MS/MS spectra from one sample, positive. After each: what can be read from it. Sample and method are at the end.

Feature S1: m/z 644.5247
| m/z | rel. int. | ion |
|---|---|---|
| 89.0597 | 26 |  |
| 107.0845 | 12 | C8H11+ |
| 133.0858 | 28 |  |
| 201.1642 | 16 | C15H21+ |
| 267.2107 | 22 | C20H27+ |
| 325.2736 | 100 | C20H37O3+ |
ID: Best ion formula, uncertain: C40H70NO5+. Retention 13.7 min. Energy setting: 30.

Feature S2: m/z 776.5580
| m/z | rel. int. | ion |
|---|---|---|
| 86.0964 | 3 |  |
| 124.9994 | 3 |  |
| 184.0521 | 4 |  |
| 184.0731 | 100 | C5H15NO4P+ |
| 185.0765 | 20 |  |
| 186.0783 | 7 |  |
| 359.2571 | 4 |  |
| 493.8960 | 2 |  |
ID: Ion formula C45H79NO7P+; adduct and structure open. Confidence 0.95. Retention 13.8 min. Energy setting: 30.

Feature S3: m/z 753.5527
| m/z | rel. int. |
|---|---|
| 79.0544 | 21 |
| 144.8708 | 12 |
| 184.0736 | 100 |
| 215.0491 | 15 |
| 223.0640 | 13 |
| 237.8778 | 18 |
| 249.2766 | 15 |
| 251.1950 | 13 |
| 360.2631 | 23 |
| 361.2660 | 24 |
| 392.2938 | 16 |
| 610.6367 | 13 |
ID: No annotation. Retention 13.8 min. Energy setting: 30.

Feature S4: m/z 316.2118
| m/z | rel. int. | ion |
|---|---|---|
| 73.0548 | 76 |  |
| 88.1121 | 100 | C5H14N+ |
| 94.0344 | 72 |  |
| 102.0917 | 100 | C5H12NO+ |
ID: Ion formula C16H30NO5+; adduct and structure open. Confidence 0.94. Retention 13.8 min. Energy setting: 30.

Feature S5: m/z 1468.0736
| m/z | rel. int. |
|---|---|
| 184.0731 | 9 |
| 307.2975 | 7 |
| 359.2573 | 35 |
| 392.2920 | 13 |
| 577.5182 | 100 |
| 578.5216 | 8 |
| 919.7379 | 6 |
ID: No confident match or formula. Retention 13.8 min. Energy setting: 30.

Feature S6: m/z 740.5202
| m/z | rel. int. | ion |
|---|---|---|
| 83.0858 | 10 | C6H11+ |
| 83.9177 | 6 |  |
| 97.1013 | 10 | C7H13+ |
| 120.9658 | 63 |  |
| 125.1031 | 8 |  |
| 164.0081 | 100 | C2H8NNaO4P+ |
| 175.0766 | 8 |  |
| 239.2341 | 7 |  |
| 577.5197 | 71 | C37H69O4+ |
| 599.4991 | 63 | C37H68NaO4+ |
| 617.5181 | 9 |  |
| 697.4741 | 33 |  |
| 740.5258 | 17 | C39H76NNaO8P+ precursor |
ID: C39H76NNaO8P+; most likely C39H76NO8P as [M+Na]+. No structure assigned. Confidence 0.91. Retention 13.8 min. Energy setting: 30.

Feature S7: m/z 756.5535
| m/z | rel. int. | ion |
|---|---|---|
| 81.0698 | 9 | C6H9+ |
| 83.0854 | 4 | C6H11+ |
| 95.0852 | 11 | C7H11+ |
| 97.1010 | 4 | C7H13+ |
| 107.0854 | 3 |  |
| 109.1009 | 9 | C8H13+ |
| 121.1012 | 5 | C9H13+ |
| 123.1165 | 5 | C9H15+ |
| 135.1166 | 4 |  |
| 137.1328 | 3 |  |
| 149.1328 | 3 |  |
| 163.1484 | 2 |  |
| 263.2347 | 4 |  |
| 279.2693 | 3 |  |
| 306.2801 | 4 |  |
| 353.3060 | 3 |  |
| 615.5342 | 100 | C40H71O4+ |
| 616.5377 | 9 |  |
ID: Level 3: PE 37:3 | C42H78NO8P | [M+H]+. Only the total of carbons and double bonds is known. Retention 13.8 min. Energy setting: 30.

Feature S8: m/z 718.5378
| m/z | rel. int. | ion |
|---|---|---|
| 81.0698 | 5 | C6H9+ |
| 83.0854 | 5 | C6H11+ |
| 85.1010 | 3 |  |
| 95.0854 | 9 | C7H11+ |
| 97.1010 | 5 | C7H13+ |
| 109.1010 | 7 | C8H13+ |
| 111.1165 | 3 |  |
| 121.1010 | 3 |  |
| 123.1166 | 3 |  |
| 135.1167 | 3 |  |
| 137.1323 | 2 |  |
| 149.1324 | 1 |  |
| 239.2369 | 3 |  |
| 265.2523 | 3 |  |
| 308.2946 | 2 |  |
| 339.2896 | 1 |  |
| 577.5186 | 100 | C37H69O4+ |
| 578.5223 | 11 |  |
ID: Fragments are those of a phosphatidylethanolamine. Mass fits PE 34:1, C39H76NO8P, as [M+H]+. Retention 13.9 min. Energy setting: 30.

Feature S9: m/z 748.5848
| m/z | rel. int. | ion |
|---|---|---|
| 86.0963 | 2 |  |
| 125.0000 | 1 |  |
| 184.0732 | 100 | C5H15NO4P+ |
| 185.0760 | 1 |  |
| 748.5817 | 2 | C41H83NO8P+ precursor |
ID: C41H83NO8P+; most likely C41H82NO8P as [M+H]+. No structure assigned. Confidence 0.99. Retention 13.9 min. Energy setting: 30.

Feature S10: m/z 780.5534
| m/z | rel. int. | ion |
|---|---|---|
| 89.0260 | 8 |  |
| 91.0541 | 13 | C7H7+ |
| 93.0695 | 11 | C7H9+ |
| 95.0855 | 12 | C7H11+ |
| 109.1008 | 19 | C8H13+ |
| 133.1015 | 9 | C10H13+ |
| 235.7422 | 8 |  |
| 316.2780 | 8 |  |
| 355.3203 | 61 | C22H43O3+ |
| 400.1608 | 9 |  |
| 536.0753 | 9 |  |
| 546.1808 | 9 |  |
| 639.5354 | 100 | C42H71O4+ |
| 640.5449 | 12 |  |
ID: Lipid: PE 39:5 (C44H78NO8P, [M+H]+). Only the total of carbons and double bonds is known. Retention 13.9 min. Energy setting: 30.

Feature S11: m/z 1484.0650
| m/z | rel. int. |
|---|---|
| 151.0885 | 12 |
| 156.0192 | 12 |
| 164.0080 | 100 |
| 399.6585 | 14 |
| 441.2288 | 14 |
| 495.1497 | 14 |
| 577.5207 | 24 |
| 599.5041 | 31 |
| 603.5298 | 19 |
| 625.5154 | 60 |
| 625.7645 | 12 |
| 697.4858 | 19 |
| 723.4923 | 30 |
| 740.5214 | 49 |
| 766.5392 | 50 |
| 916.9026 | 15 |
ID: Not annotated. Retention 13.9 min. Energy setting: 30.

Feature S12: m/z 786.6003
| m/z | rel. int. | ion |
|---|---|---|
| 86.0963 | 3 |  |
| 124.9996 | 1 |  |
| 184.0734 | 100 | C5H15NO4P+ |
| 185.0763 | 1 |  |
| 786.6001 | 2 | C44H85NO8P+ precursor |
ID: Ion formula C44H85NO8P+; adduct and structure open. Confidence 1.00. Retention 14.0 min. Energy setting: 30.

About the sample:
Organism: Caenorhabditis elegans
Instrument: Thermo Orbitrap ID-X Tribrid
Medium: NGM plates with OP50, 51 mM NaCl
Genotype: osm-8(dr170) mutant
Time: day 1 adult
Method: positive mode lipidomics, C18
Material: whole worms (day 1 adults)
This injection: sample source: C.Elegans tissue
Dataset: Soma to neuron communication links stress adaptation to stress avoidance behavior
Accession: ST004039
